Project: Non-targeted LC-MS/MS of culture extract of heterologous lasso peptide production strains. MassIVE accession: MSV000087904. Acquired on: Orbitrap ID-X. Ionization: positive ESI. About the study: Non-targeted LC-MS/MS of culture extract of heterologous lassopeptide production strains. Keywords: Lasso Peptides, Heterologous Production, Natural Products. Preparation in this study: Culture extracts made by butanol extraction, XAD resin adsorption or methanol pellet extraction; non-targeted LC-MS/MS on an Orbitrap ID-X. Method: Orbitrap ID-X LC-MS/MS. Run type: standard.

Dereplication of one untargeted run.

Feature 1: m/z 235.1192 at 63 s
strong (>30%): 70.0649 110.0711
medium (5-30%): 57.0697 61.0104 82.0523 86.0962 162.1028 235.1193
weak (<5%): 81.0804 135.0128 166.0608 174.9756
C11H14N4O2, [M+H]+: Cyclo(his-pro) or an isomer (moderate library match). O=C1NC(Cc2cnc[nH]2)C(=O)N2CCCC12. Belongs to Organic acids and derivatives / Carboxylic acids and derivatives.
Annotated peaks: 70.0649 C4H8N+; 110.0711 C5H8N3+; 162.1028 C9H12N3+ (loss of C2H3NO2); 166.0608 C7H8N3O2+ (loss of C4H7N); 235.1193 precursor

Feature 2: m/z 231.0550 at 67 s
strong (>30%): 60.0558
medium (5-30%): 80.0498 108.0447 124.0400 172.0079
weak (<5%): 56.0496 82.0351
Ion C7H11N4O3S+, likely [M+H]+ of C7H10N4O3S; structure open.
Annotated peaks: 80.0498 C5H6N+; 108.0447 C6H6NO+; 124.0400 C6H6NO2+
Structure candidates for C7H10N4O3S [M+H]+, most likely first: N=C(N)NS(=O)(=O)c1ccc(N)cc1O (in silico), p=0.12; other, p=0.88

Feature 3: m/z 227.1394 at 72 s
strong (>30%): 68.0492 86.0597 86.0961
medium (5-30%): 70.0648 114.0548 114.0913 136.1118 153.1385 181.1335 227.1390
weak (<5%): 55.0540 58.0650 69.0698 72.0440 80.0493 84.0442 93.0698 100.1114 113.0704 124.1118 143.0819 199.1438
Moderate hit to cyclo(L-Leu-L-4-Hyp), CC(C)CC1NC(=O)C2CC(O)CN2C1=O; C11H18N2O3 as [M+H]+. The formula is firmer than the structure. Compound class: Carboxylic acids and derivatives.
Annotated peaks: 58.0650 C3H8N+; 68.0492 C4H6N+; 69.0698 C5H9+; 70.0648 C4H8N+; 72.0440 C3H6NO+; 80.0493 C5H6N+; 86.0597 C4H8NO+; 86.0961 C5H12N+; 93.0698 C7H9+; 114.0548 C5H8NO2+; 114.0913 C6H12NO+; 124.1118 C8H14N+; 136.1118 C9H14N+ (loss of C2H5NO3); 143.0819 C6H11N2O2+ (loss of C5H8O); 153.1385 C9H17N2+ (loss of C2H2O3); 181.1335 C10H17N2O+ (loss of CH2O2); 199.1438 C10H19N2O2+ (loss of CO); 227.1390 precursor

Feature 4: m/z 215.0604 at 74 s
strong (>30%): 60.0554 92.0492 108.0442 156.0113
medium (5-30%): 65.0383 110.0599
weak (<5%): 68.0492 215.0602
Putatively sulfaguanidine (C7H10N4O2S, [M+H]+): NC(N)=NS(=O)(=O)c1ccc(N)cc1. Compound class: Benzene and substituted derivatives.
Annotated peaks: 65.0383 C5H5+; 68.0492 C4H6N+; 92.0492 C6H6N+ (*c1ccc(N)cc1); 108.0442 C6H6NO+; 110.0599 C6H8NO+; 156.0113 C6H6NO2S+ (*S(=O)(=O)c1ccc(N)cc1); 215.0602 precursor

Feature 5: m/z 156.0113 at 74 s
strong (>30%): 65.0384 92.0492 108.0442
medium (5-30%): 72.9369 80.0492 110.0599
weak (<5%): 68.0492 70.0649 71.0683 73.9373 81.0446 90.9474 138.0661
Sulfanilic acid, Nc1ccc(S(=O)(=O)O)cc1 or a close isomer (C6H7NO3S, [M+H-H2O]+). Likely class: Benzene and substituted derivatives.
Annotated peaks: 65.0384 C5H5+ (loss of CHNO2S); 68.0492 C4H6N+ (loss of C2O2S); 80.0492 C5H6N+ (loss of CO2S); 92.0492 C6H6N+ (loss of O2S); 108.0442 C6H6NO+ (loss of OS)
Structure candidates for C6H7NO3S [M+H-H2O]+, most likely first: Sulfanilic acid, Nc1ccc(S(=O)(=O)O)cc1, p=0.48; other, p=0.52

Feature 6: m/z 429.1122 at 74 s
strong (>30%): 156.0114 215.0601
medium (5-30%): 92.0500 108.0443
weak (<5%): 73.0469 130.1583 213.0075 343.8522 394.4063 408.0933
Ion formula C14H21N8O4S2+; adduct and structure open. Likely class: Benzene and substituted derivatives.
Annotated peaks: 92.0500 C6H6N+; 108.0443 C6H6NO+; 156.0114 C6H6NO2S+; 213.0075 C6H5N4O3S+; 215.0601 C7H11N4O2S+

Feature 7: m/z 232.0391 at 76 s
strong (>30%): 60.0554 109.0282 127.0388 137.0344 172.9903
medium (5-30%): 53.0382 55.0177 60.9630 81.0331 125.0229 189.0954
Ion C7H10N3O4S+, likely [M+H]+ of C7H9N3O4S; structure open.
Annotated peaks: 53.0382 C4H5+; 55.0177 C3H3O+; 81.0331 C5H5O+; 109.0282 C6H5O2+; 125.0229 C6H5O3+; 127.0388 C6H7O3+; 137.0344 C6H5N2O2+ (loss of CH5NO2S); 172.9903 C6H5O4S+ (loss of CH5N3)
Structure candidates for C7H9N3O4S [M+H]+, most likely first: N=C(N)NS(=O)(=O)c1ccc(O)c(O)c1 (in silico), p=0.10; other, p=0.90

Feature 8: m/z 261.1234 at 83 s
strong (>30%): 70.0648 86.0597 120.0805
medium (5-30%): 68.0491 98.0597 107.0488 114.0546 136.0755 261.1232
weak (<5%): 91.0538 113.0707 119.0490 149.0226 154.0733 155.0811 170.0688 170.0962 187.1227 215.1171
Ion formula C14H17N2O3+; adduct and structure open. Likely class: Carboxylic acids and derivatives.
Annotated peaks: 68.0491 C4H6N+; 70.0648 C4H8N+; 86.0597 C4H8NO+; 98.0597 C5H8NO+; 107.0488 C7H7O+; 114.0546 C5H8NO2+; 120.0805 C8H10N+; 136.0755 C8H10NO+; 155.0811 C7H11N2O2+; 261.1232 precursor

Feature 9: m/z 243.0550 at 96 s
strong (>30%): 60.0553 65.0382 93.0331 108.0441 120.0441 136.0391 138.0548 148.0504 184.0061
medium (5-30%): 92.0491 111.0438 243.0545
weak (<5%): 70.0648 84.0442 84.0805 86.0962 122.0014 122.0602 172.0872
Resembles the [M+H]+ spectrum of sulfaguanidine (NC(N)=NS(=O)(=O)c1ccc(N)cc1, m/z 215.0597); the precursor differs by +CO. Formula C8H10N4O3S, [M+H]+. The link is tentative.
Annotated peaks: 65.0382 C5H5+; 84.0442 C4H6NO+; 92.0491 C6H6N+; 93.0331 C6H5O+; 108.0441 C6H6NO+; 111.0438 C6H7O2+; 120.0441 C7H6NO+; 136.0391 C7H6NO2+; 138.0548 C7H8NO2+; 148.0504 C7H6N3O+ (loss of CH5NO2S); 184.0061 C7H6NO3S+ (loss of CH5N3); 243.0545 precursor

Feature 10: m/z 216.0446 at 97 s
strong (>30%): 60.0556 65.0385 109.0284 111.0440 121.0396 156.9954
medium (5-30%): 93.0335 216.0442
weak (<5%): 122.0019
Level 3: related to the [M+H]+ ion of sulfaguanidine, NC(N)=NS(=O)(=O)c1ccc(N)cc1, with +O -HN (+0.9840 Da). Formula C7H9N3O3S, [M+H]+. The scaffold is a hypothesis.
Annotated peaks: 65.0385 C5H5+; 93.0335 C6H5O+; 109.0284 C6H5O2+; 111.0440 C6H7O2+; 121.0396 C6H5N2O+ (loss of CH5NO2S); 156.9954 C6H5O3S+ (loss of CH5N3); 216.0442 precursor

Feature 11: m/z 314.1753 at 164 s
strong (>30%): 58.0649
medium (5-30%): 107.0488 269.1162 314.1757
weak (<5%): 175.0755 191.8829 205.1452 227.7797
Ion formula C19H24NO3+; adduct and structure open. Likely class: Isoquinolines and derivatives.
Annotated peaks: 58.0649 C3H8N+; 107.0488 C7H7O+; 175.0755 C11H11O2+; 269.1162 C17H17O3+ (loss of C2H7N); 314.1757 precursor

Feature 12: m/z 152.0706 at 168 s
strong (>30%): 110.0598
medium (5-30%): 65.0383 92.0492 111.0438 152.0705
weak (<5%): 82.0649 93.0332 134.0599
Neutral formula C8H9NO2 ([M+H]+); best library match Acetaminophen, SMILES CC(=O)Nc1ccc(O)cc1. The isomer 2-Acetamidophenol (CC(=O)Nc1ccccc1O) fits about as well. Class: Benzenoids > Phenols.
Annotated peaks: 65.0383 C5H5+ (loss of C3H5NO2); 82.0649 C5H8N+ (loss of C3H2O2); 92.0492 C6H6N+ (loss of C2H4O2); 93.0332 C6H5O+ (loss of C2H5NO); 110.0598 C6H8NO+ (loss of C2H2O); 111.0438 C6H7O2+ (loss of C2H3N); 134.0599 C8H8NO+ (loss of H2O); 152.0705 precursor

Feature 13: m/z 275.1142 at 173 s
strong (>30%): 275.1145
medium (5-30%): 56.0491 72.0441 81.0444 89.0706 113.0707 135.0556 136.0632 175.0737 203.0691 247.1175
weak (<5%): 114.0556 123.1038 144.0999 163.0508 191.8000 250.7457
Tentative composition C13H15N4O3+.
Annotated peaks: 56.0491 C3H6N+; 72.0441 C3H6NO+; 81.0444 C4H5N2+; 89.0706 C3H9N2O+; 113.0707 C5H9N2O+; 114.0556 C5H8NO2+; 135.0556 C7H7N2O+; 136.0632 C7H8N2O+•; 163.0508 C8H7N2O2+; 175.0737 C9H9N3O+•; 247.1175 C12H15N4O2+ (loss of CO); 275.1145 precursor

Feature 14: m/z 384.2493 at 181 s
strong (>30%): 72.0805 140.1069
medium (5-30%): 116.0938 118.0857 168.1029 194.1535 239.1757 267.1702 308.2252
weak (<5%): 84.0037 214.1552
Ion formula C19H34N3O5+; adduct and structure open. Likely class: Carboxylic acids and derivatives.
Annotated peaks: 72.0805 C4H10N+; 118.0857 C5H12NO2+; 140.1069 C8H14NO+; 194.1535 C12H20NO+; 214.1552 C10H20N3O2+; 239.1757 C13H23N2O2+; 267.1702 C14H23N2O3+

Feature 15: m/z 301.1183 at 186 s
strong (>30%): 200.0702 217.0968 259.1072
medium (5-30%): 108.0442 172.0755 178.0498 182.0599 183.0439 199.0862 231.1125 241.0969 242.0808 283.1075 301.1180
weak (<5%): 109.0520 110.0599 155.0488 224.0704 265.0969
Ion C16H17N2O4+, likely [M+H]+ of C16H16N2O4; structure open.
Annotated peaks: 108.0442 C6H6NO+; 172.0755 C11H10NO+; 178.0498 C9H8NO3+; 182.0599 C12H8NO+; 183.0439 C12H7O2+; 199.0862 C12H11N2O+; 200.0702 C12H10NO2+; 217.0968 C12H13N2O2+ (loss of C4H4O2); 231.1125 C13H15N2O2+ (loss of C3H2O2); 241.0969 C14H13N2O2+ (loss of C2H4O2); 242.0808 C14H12NO3+ (loss of C2H5NO); 259.1072 C14H15N2O3+ (loss of C2H2O); 283.1075 C16H15N2O3+ (loss of H2O); 301.1180 precursor
Structure candidates for C16H16N2O4 [M+H]+, most likely first: CC(=O)Nc1ccc(O)c(-c2cc(NC(C)=O)ccc2O)c1, p=0.50; CC(=O)Nc1cc(-c2ccc(O)c(NC(C)=O)c2)ccc1O, p=0.10; CC(=O)c1ccc(O)c(-c2cc(C(C)=O)c(N)c(N)c2O)c1, p=0.04; other, p=0.36

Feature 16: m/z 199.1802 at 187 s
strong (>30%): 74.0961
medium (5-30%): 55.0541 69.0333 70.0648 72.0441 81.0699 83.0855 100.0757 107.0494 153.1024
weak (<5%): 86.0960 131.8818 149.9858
Ion C11H23N2O+, likely [M+H]+ of C11H22N2O; structure open. Likely class: Organic carbonic acids and derivatives.
Annotated peaks: 55.0541 C4H7+; 69.0333 C4H5O+; 70.0648 C4H8N+; 72.0441 C3H6NO+; 74.0961 C4H12N+; 81.0699 C6H9+; 83.0855 C6H11+; 86.0960 C5H12N+; 100.0757 C5H10NO+ (loss of C6H13N); 107.0494 C7H7O+ (loss of C4H16N2)
Structure candidates for C11H22N2O [M+H]+, most likely first: 3-cyclohexyl-1,1-diethylurea, CCN(CC)C(=O)NC1CCCCC1, p=0.39; 3-(cyclopentylmethyl)-1,1-diethylurea, CCN(CC)C(=O)NCC1CCCC1, p=0.03; other, p=0.58

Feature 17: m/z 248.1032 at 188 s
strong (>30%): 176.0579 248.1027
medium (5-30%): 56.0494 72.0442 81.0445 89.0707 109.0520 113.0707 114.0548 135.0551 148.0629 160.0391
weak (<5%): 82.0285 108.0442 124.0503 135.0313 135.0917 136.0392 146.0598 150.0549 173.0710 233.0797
Ion C12H14N3O3+, likely [M+H]+ of C12H13N3O3; structure open.
Annotated peaks: 56.0494 C3H6N+; 72.0442 C3H6NO+; 81.0445 C4H5N2+; 82.0285 C4H4NO+; 89.0707 C3H9N2O+; 109.0520 C6H7NO+•; 113.0707 C5H9N2O+; 114.0548 C5H8NO2+; 124.0503 C5H6N3O+; 135.0551 C7H7N2O+; 148.0629 C8H8N2O+•; 160.0391 C9H6NO2+ (loss of C3H8N2O); 176.0579 C9H8N2O2+•; 248.1027 precursor

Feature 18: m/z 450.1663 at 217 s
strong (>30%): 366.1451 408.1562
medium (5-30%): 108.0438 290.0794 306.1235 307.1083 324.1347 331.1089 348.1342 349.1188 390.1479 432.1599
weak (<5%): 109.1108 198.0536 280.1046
Ion C24H24N3O6+, likely [M+H]+ of C24H23N3O6; structure open. Likely class: Benzene and substituted derivatives.
Annotated peaks: 108.0438 C6H6NO+; 198.0536 C12H8NO2+; 306.1235 C18H16N3O2+; 324.1347 C20H20O4+•; 348.1342 C20H18N3O3+
Structure candidates for C24H23N3O6 [M+H]+, most likely first: CC(=O)Nc1ccc(O)c(-c2cc(NC(C)=O)cc(-c3cc(NC(C)=O)ccc3O)c2O)c1, p=0.10; other, p=0.90
